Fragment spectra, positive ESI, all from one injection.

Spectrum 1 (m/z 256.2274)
> 40 %: m/z 67.0547 [C5H7+]; 69.0703 [C5H9+]; 81.0702 [C6H9+]; 83.0858 [C6H11+]; 95.0857 [C7H11+]; 97.1014 [C7H13+]; 109.1014 [C8H13+]; 121.1013 [C9H13+]; 203.1799 [C15H23+]; 240.0971
10–40 %: m/z 55.0549 [C4H7+]; 57.0704 [C4H9+]; 71.0859 [C5H11+]; 80.9481; 89.0599; 96.0891; 97.0649 [C6H9O+]; 107.0859 [C8H11+]; 111.0810 [C7H11O+]; 111.1170 [C8H15+]; 119.0860 [C9H11+]; 123.0808 [C8H11O+]; 123.1171 [C9H15+]; 133.0861; 133.1016 [C10H13+]; 135.1172 [C10H15+]; 137.0968 [C9H13O+]; 139.1121 [C9H15O+]; 147.1171; 151.1124; 165.1275; 221.1900 [C15H25O+]; 232.9287; 238.1415; 239.1497; 256.2271 [C15H30NO2+ (precursor)]
Result: The ion is C15H30NO2+. Observed at 289 s.

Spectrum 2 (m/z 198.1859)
> 40 %: m/z 55.0548 [C4H7+]; 69.0703 [C5H9+]; 83.0858 [C6H11+]; 86.0602 [C4H8NO+]; 97.1014 [C7H13+]; 100.0759 [C5H10NO+]; 114.0917 [C6H12NO+]; 128.1073 [C7H14NO+]; 156.1385 [C9H18NO+]; 163.1483 [C12H19+]; 181.1590 [C12H21O+]; 198.1859 [C12H24NO+ (precursor)]
10–40 %: m/z 57.0704 [C4H9+]; 62.9822; 67.0546 [C5H7+]; 71.0859 [C5H11+]; 72.0447 [C3H6NO+]; 81.0701 [C6H9+]; 90.9767; 93.0702 [C7H9+]; 95.0858 [C7H11+]; 97.0651 [C6H9O+]; 107.0858 [C8H11+]; 109.1015 [C8H13+]; 111.0807 [C7H11O+]; 121.1015 [C9H13+]; 125.0965 [C8H13O+]; 135.1171 [C10H15+]; 142.1230 [C8H16NO+]; 156.1750 [C10H22N+]; 164.1518; 170.1543 [C10H20NO+]; 170.1778; 172.0757
≤ 10 %: m/z 123.1170 [C9H15+]; 182.1626
Result: The ion is C12H24NO+. Possibly formed in the source. Observed at 412 s.

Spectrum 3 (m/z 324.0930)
> 40 %: m/z 243.0504 [C10H11O7+]
10–40 %: m/z 97.0288 [C5H5O2+]; 111.0081 [C5H3O3+]; 115.0394 [C5H7O3+]; 129.0186 [C5H5O4+]; 133.0500 [C5H9O4+]; 244.0532; 261.0606 [C10H13O8+]
≤ 10 %: m/z 81.0996; 109.0289 [C6H5O2+]; 120.8779; 225.0409; 253.7883; 268.0610; 324.0921 [C11H18NO10+ (precursor)]
Result: Ion formula probably C11H18NO10+. Observed at 26 s.

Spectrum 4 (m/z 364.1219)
> 40 %: m/z 364.1218 [C12H23NNaO10+ (precursor)]
10–40 %: m/z 143.0318 [C4H8NaO4+]; 202.0692 [C6H13NNaO5+]; 244.0795 [C8H15NNaO6+]
≤ 10 %: m/z 79.8843; 124.0372 [C4H7NNaO2+]; 145.9209; 185.0431 [C6H10NaO5+]; 187.0583 [C6H12NaO5+]; 201.0614 [C5H13O8+]; 228.0172; 234.2332; 245.0832; 274.0903 [C9H17NNaO7+]; 328.1000; 350.1905
Result: C12H23NNaO10+; most likely C12H23NO10 as [M+Na]+. No structure assigned. Observed at 18 s.

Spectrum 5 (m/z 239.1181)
> 40 %: m/z 239.1182 [C15H15N2O+ (precursor)]
10–40 %: m/z 146.0604 [C9H8NO+]; 147.0683 [C9H9NO+•]
≤ 10 %: m/z 55.0548 [C4H7+]; 57.0704 [C4H9+]; 60.0450 [C2H6NO+]; 69.0703 [C5H9+]; 73.0288; 80.0497 [C5H6N+]; 83.0857; 89.0598; 90.9767; 94.0652 [C6H8N+]; 97.1014; 111.1171; 118.0654 [C8H8N+]; 123.0807 [C8H11O+]; 130.0655 [C9H8N+]; 133.0863; 135.1175; 148.0715; 158.0600 [C10H8NO+]; 160.0759 [C10H10NO+]; 161.0714 [C9H9N2O+]; 181.1957; 198.0919 [C13H12NO+]; 198.2224; 199.0956; 200.0935; 211.1234 [C14H15N2+]; 212.1269; 222.0915 [C15H12NO+]; 224.0948 [C14H12N2O+•]; 225.1029 [C14H13N2O+]
Result: Ion formula probably C15H15N2O+. Observed at 492 s.

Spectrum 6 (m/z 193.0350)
> 40 %: m/z 129.0186 [C5H5O4+]; 139.0030
10–40 %: m/z 111.0079 [C5H3O3+]; 135.0444; 145.0499; 157.0134 [C6H5O5+]
≤ 10 %: m/z 58.0657; 68.9976 [C3HO2+]; 99.0442; 115.0028 [C4H3O4+]; 127.0395; 128.0197; 130.0220
Result: Formula C6H8O7, ion [M+H]+. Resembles Citric acid (O=C(O)CC(O)(CC(=O)O)C(=O)O) but not peak for peak; possibly an isomer. Observed at 22 s.

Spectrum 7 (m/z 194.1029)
> 40 %: m/z 99.0442 [C5H7O2+]; 127.0393 [C6H7O3+]; 145.0499 [C6H9O4+]
10–40 %: m/z 71.0495 [C4H7O+]; 73.0288 [C3H5O2+]; 89.0599 [C4H9O2+]; 97.0286 [C5H5O2+]; 109.0287 [C6H5O2+]; 117.0549 [C5H9O3+]; 159.0654 [C7H11O4+]
≤ 10 %: m/z 58.0657; 69.0339 [C4H5O+]; 81.0337 [C5H5O+]; 85.0286 [C4H5O2+]; 99.0077 [C4H3O3+]; 113.0598 [C6H9O2+]; 129.0186; 133.0862 [C6H13O3+]; 135.0444; 146.0533
Result: C7H16NO5+; most likely C7H12O5 as [M+NH4]+. No structure assigned. Observed at 18 s.

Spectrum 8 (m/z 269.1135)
> 40 %: m/z 269.1135 [C12H17N2O5+ (precursor)]
10–40 %: m/z 191.0822 [C10H11N2O2+]; 233.0925 [C12H13N2O3+]; 251.1027 [C12H15N2O4+]
≤ 10 %: m/z 50.9412; 51.0453; 60.0732; 69.9040; 91.8911; 106.0044; 108.0446 [C6H6NO+]; 126.0556 [C6H8NO2+]; 132.9668; 159.0561 [C9H7N2O+]; 173.0708 [C10H9N2O+]; 177.0662 [C9H9N2O2+]; 205.0974 [C11H13N2O2+]; 207.0761 [C10H11N2O3+]; 215.0263; 215.0824 [C12H11N2O2+]; 221.0927 [C11H13N2O3+]; 234.0959; 250.7636; 252.1062
Result: The ion is C12H17N2O5+. Observed at 23 s.

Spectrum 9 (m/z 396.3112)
> 40 %: m/z 81.0701 [C6H9+]; 95.0856 [C7H11+]; 121.1014 [C9H13+]; 329.2478 [C22H33O2+]
10–40 %: m/z 67.0545 [C5H7+]; 79.0545 [C6H7+]; 83.0857 [C6H11+]; 93.0700 [C7H9+]; 105.0702 [C8H9+]; 107.0857 [C8H11+]; 109.1014 [C8H13+]; 119.0858 [C9H11+]; 123.1170 [C9H15+]; 131.0860 [C10H11+]; 133.1017 [C10H13+]; 135.1172 [C10H15+]; 145.1014 [C11H13+]; 147.1173 [C11H15+]; 149.1327 [C11H17+]; 159.1171 [C12H15+]; 163.1118 [C11H15O+]; 173.1328 [C13H17+]; 301.2531 [C21H33O+]; 311.2375 [C22H31O+]; 328.2644 [C22H34NO+]; 330.2514; 346.2743 [C22H36NO2+]; 347.2580 [C22H35O3+]; 361.2737 [C23H37O3+]; 379.2841 [C23H39O4+]; 396.3112 [C23H42NO4+ (precursor)]
≤ 10 %: m/z 89.0599; 91.0542 [C7H7+]; 117.0703 [C9H9+]; 187.1486 [C14H19+]; 318.2794 [C21H36NO+]
Result: The ion is C23H42NO4+. Observed at 334 s.

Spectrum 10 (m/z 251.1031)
> 40 %: m/z 233.0923 [C12H13N2O3+]
10–40 %: m/z 187.0870 [C11H11N2O+]; 205.0979 [C11H13N2O2+]; 215.0818 [C12H11N2O2+]; 234.0957
≤ 10 %: m/z 55.8957; 65.9076; 119.0609 [C7H7N2+]; 119.8875; 154.9988; 251.1028 [C12H15N2O4+ (precursor)]
Result: The ion is C12H15N2O4+. Observed at 32 s.

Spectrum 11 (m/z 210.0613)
> 40 %: m/z 129.0186 [C5H5O4+]; 157.0134 [C6H5O5+]
10–40 %: m/z 139.0031; 147.0291 [C5H7O5+]; 175.0241 [C6H7O6+]
≤ 10 %: m/z 105.0338; 111.0079 [C5H3O3+]; 130.0219; 149.0600
Result: Citric acid, C6H8O7, [M+NH4]+, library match (level 2). SMILES O=C(O)CC(O)(CC(=O)O)C(=O)O. Observed at 21 s.

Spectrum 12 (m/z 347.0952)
> 40 %: m/z 347.0952 [C12H20NaO10+ (precursor)]
10–40 %: m/z 185.0425 [C6H10NaO5+]
≤ 10 %: m/z 91.8908; 139.8669; 173.1077; 186.0459; 258.9443; 329.0850 [C12H18NaO9+]
Result: The ion is C12H20NaO10+. Observed at 18 s.

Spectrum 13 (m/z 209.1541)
> 40 %: m/z 67.0547 [C5H7+]; 81.0701 [C6H9+]; 95.0857 [C7H11+]; 107.0857 [C8H11+]; 173.1329 [C13H17+]
10–40 %: m/z 59.0371; 69.0703 [C5H9+]; 72.0448; 79.0545 [C6H7+]; 83.0858 [C6H11+]; 90.9768; 91.0544 [C7H7+]; 93.0700 [C7H9+]; 94.0778; 97.0650 [C6H9O+]; 109.1014 [C8H13+]; 114.0917; 121.1015 [C9H13+]; 131.0860 [C10H11+]; 147.1173 [C11H15+]; 149.0964 [C10H13O+]; 149.1328 [C11H17+]; 163.1483 [C12H19+]; 168.0771; 174.1357; 191.1435 [C13H19O+]; 209.1541 [C13H21O2+ (precursor)]
≤ 10 %: m/z 55.0548 [C4H7+]; 83.0494 [C5H7O+]; 96.0890; 98.0728; 111.0806 [C7H11O+]; 126.0919; 133.1016 [C10H13+]; 145.1015 [C11H13+]; 166.1230
Result: The ion is C13H21O2+. Observed at 412 s.

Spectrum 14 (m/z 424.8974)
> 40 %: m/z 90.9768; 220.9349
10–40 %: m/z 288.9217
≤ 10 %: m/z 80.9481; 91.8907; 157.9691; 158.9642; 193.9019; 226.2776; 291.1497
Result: Unknown. Observed at 249 s.

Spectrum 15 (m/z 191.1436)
> 40 %: m/z 131.0860 [C10H11+]; 132.9877; 173.1329 [C13H17+]; 191.1436 [C13H19O+ (precursor)]
10–40 %: m/z 67.0547 [C5H7+]; 79.0545 [C6H7+]; 81.0702 [C6H9+]; 91.0544 [C7H7+]; 93.0701 [C7H9+]; 95.0858 [C7H11+]; 97.0650 [C6H9O+]; 105.0701 [C8H9+]; 107.0858 [C8H11+]; 133.0652 [C9H9O+]; 133.1018 [C10H13+]; 145.1017 [C11H13+]; 147.1172 [C11H15+]; 149.0965 [C10H13O+]
≤ 10 %: m/z 58.0657; 62.9823; 94.0735; 94.0780; 98.0729; 110.0718; 111.0806 [C7H11O+]; 119.0495 [C8H7O+]; 119.0859 [C9H11+]; 121.1014 [C9H13+]; 149.0826; 150.0904; 151.0980; 163.1118 [C11H15O+]; 163.1484 [C12H19+]; 173.0188; 174.1360; 175.1484
Result: The ion is C13H19O+. Observed at 417 s.

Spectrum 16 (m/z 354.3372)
> 40 %: m/z 57.0704 [C4H9+]; 69.0703 [C5H9+]; 81.0701 [C6H9+]; 83.0858 [C6H11+]; 95.0856 [C7H11+]; 97.1013 [C7H13+]; 109.1014 [C8H13+]
10–40 %: m/z 55.0547 [C4H7+]; 67.0547 [C5H7+]; 71.0859 [C5H11+]; 80.9481; 82.9451; 85.1014 [C6H13+]; 90.9767; 93.0700 [C7H9+]; 107.0858 [C8H11+]; 111.1171 [C8H15+]; 119.0859; 121.1014 [C9H13+]; 123.1171 [C9H15+]; 125.0964 [C8H13O+]; 125.1329 [C9H17+]; 133.1017; 135.1172 [C10H15+]; 137.1327 [C10H17+]; 149.1329 [C11H17+]; 161.1326; 301.2898; 319.2993 [C22H39O+]; 354.3371 [C22H44NO2+ (precursor)]
≤ 10 %: m/z 105.0700; 111.0808 [C7H11O+]; 147.1173; 158.9641; 163.1486 [C12H19+]; 175.1486
Result: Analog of FA 22:1 amide; mass difference +15.9949, +O. Formula C22H43NO2, [M+H]+. Treat the relationship as a lead only. Observed at 402 s.

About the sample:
Instrument: Q Exactive
Run type: blank
Dataset: U19 T1000 Serum Untargeted Metabolomics
Repository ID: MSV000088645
